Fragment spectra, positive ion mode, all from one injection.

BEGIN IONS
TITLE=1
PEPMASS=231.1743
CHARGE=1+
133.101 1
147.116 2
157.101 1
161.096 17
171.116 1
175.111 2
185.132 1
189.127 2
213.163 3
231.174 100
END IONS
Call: Main product ions: 213.163 C16H21+, 189.127 C13H17O+, 175.111 C12H15O+, 161.096 C11H13O+, 147.116 C11H15+, 133.101 C10H13+. The ion is C16H23O+. RT = 8.0 min

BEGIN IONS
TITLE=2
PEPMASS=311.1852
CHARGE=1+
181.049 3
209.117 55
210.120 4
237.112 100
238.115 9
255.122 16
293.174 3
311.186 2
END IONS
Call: Main product ions: 255.122 C13H19O5+, 237.112 C13H17O4+, 209.117 C12H17O3+. Tentative composition C17H27O5+. RT = 8.1 min

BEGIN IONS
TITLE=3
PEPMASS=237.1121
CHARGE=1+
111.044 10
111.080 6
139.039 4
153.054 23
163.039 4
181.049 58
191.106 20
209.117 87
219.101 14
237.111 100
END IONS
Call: Main product ions: 209.117 C12H17O3+, 181.049 C9H9O4+. The ion is C13H17O4+. RT = 8.1 min

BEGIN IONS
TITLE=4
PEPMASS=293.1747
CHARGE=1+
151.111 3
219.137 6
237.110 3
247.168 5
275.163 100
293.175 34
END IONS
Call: Assigned ions: 275.163 C17H23O3+, 247.168 C16H23O2+, 219.137 C14H19O2+. Likely formula C17H24O4 ([M+H]+, ion C17H25O4+). RT = 8.2 min

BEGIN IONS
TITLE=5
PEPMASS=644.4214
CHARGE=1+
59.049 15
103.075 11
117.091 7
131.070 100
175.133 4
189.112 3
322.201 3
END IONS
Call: Peaks explained: 131.070 C6H11O3+, 117.091 C6H13O2+, 103.075 C5H11O2+, 59.049 C3H7O+. Likely formula C30H58O13 ([M+NH4]+, ion C30H62NO13+). Class: Carboxylic acids and derivatives. RT = 8.2 min

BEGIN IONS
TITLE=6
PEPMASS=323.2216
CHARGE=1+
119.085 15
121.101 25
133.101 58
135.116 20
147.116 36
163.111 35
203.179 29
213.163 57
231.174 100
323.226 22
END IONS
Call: Peaks explained: 231.174 C16H23O+, 213.163 C16H21+, 133.101 C10H13+. The ion is C19H31O4+. RT = 8.2 min

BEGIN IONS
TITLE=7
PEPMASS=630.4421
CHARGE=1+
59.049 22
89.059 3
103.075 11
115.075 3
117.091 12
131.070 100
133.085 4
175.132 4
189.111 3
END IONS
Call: Fragment formulas: 131.070 C6H11O3+, 59.049 C3H7O+. Likely formula C30H60O12 ([M+NH4]+, ion C30H64NO12+). RT = 8.4 min.
Possible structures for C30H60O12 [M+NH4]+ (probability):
  0.11 CC(O)COC(C)COC(C)COC(C)COC(C)COC(C)COC(C)COC(C)COC(C)COC(C)C(=O)O (in silico)
  0.04 CC(O)COC(C)COC(C)COC(C)COC(C)COC(C)COC(C)COC(C)COC(C)COCCC(=O)O
  0.85 other

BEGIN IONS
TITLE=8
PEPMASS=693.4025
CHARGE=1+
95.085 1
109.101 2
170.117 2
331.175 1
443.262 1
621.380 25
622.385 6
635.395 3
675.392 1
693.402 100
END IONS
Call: Assigned ions: 331.175 C17H23N4O3+, 170.117 C9H16NO2+, 109.101 C8H13+. Best formula C37H50F2N8O3 as [M+H]+; not identified further. RT = 8.4 min

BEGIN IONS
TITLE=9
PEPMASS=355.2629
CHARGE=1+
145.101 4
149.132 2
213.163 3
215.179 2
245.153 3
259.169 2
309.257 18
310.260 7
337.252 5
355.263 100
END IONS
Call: Fragment formulas: 337.252 C24H33O+, 309.257 C23H33+. The ion is C24H35O2+. Class: Steroids and steroid derivatives. RT = 8.4 min

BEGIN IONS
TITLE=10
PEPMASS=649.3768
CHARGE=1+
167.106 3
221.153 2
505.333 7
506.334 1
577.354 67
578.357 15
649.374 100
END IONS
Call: Unassigned. RT = 8.5 min

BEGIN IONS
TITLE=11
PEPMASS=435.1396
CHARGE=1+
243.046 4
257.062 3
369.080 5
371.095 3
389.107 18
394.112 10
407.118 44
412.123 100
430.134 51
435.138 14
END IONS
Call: Unassigned. RT = 8.6 min

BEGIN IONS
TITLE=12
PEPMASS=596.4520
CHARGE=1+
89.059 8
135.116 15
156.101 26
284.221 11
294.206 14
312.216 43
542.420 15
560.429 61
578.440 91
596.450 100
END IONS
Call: The ion is C34H62NO7+. RT = 8.7 min

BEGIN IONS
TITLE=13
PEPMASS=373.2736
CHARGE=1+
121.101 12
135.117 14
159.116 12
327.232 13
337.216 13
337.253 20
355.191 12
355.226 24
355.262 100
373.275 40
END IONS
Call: Fragments: 355.262 C24H35O2+, 327.232 C22H31O2+, 135.117 C10H15+, 121.101 C9H13+. The ion is C24H37O3+. RT = 8.9 min

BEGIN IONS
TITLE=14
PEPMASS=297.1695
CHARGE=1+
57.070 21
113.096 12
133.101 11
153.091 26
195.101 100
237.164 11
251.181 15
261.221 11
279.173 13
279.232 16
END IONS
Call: Peaks explained: 195.101 C11H15O3+, 153.091 C9H13O2+, 57.070 C4H9+. The ion is C16H25O5+. RT = 8.9 min

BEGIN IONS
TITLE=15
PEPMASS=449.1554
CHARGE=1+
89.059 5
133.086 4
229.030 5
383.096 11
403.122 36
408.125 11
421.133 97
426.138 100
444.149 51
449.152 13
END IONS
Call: Unassigned. RT = 9.1 min

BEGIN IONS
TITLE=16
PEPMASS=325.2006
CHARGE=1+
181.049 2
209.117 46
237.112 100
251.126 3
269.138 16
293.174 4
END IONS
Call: Fragments: 293.174 C17H25O4+, 269.138 C14H21O5+, 237.112 C13H17O4+, 209.117 C12H17O3+. Tentative composition C18H29O5+. RT = 9.1 min

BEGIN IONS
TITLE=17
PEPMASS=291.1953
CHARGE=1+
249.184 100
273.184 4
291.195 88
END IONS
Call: Fragment formulas: 273.184 C18H25O2+, 249.184 C16H25O2+. The ion is C18H27O3+. RT = 9.1 min

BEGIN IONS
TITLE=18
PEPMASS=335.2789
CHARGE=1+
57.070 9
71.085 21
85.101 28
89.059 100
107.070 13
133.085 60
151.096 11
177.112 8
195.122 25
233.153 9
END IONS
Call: Fragments: 195.122 C8H19O5+, 151.096 C6H15O4+, 107.070 C4H11O3+, 85.101 C6H13+, 71.085 C5H11+, 57.070 C4H9+. Likely formula C18H38O5 ([M+H]+, ion C18H39O5+). Class: Organooxygen compounds. RT = 9.5 min.
Possible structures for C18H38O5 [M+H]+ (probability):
  0.30 2-[2-[2-(2-decoxyethoxy)ethoxy]ethoxy]ethanol, CCCCCCCCCCOCCOCCOCCOCCO
  0.07 2-[2-[2-[2-(3-methylnonoxy)ethoxy]ethoxy]ethoxy]ethanol, CCCCCCC(C)CCOCCOCCOCCOCCO
  0.06 2-[2-[2-[2-(8-methylnonoxy)ethoxy]ethoxy]ethoxy]ethanol, CC(C)CCCCCCCOCCOCCOCCOCCO
  0.03 2-[2-[2-[2-(7-methylnonoxy)ethoxy]ethoxy]ethoxy]ethanol, CCC(C)CCCCCCOCCOCCOCCOCCO
  0.54 other

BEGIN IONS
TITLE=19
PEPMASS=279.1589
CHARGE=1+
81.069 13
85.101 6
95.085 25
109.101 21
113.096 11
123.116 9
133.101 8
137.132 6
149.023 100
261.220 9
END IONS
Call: Main product ions: 149.023 C8H5O3+, 109.101 C8H13+, 95.085 C7H11+, 81.069 C6H9+. Level 3: C16H22O4 | [M+H]+ | Dibutyl phthalate or isomer | CCCCOC(=O)c1ccccc1C(=O)OCCCC. RT = 9.7 min

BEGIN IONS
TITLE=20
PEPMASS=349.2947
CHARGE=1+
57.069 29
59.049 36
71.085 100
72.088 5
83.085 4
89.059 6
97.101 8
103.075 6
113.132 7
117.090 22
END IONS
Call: Peaks explained: 71.085 C5H11+, 59.049 C3H7O+. Likely formula C19H40O5 ([M+H]+, ion C19H41O5+). Class: Organooxygen compounds. RT = 9.8 min

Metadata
Source given for the study: environmental samples
Mass spectrometer: LTQ Orbitrap Elite
This injection: extract: PPL solid-phase extraction; material: seawater or river water; method: LC-MS/MS positive mode, LTQ Orbitrap Elite; setting: surf zone; site: Border Field; latitude and longitude as deposited: 32.54 N, 117.13 W
Project: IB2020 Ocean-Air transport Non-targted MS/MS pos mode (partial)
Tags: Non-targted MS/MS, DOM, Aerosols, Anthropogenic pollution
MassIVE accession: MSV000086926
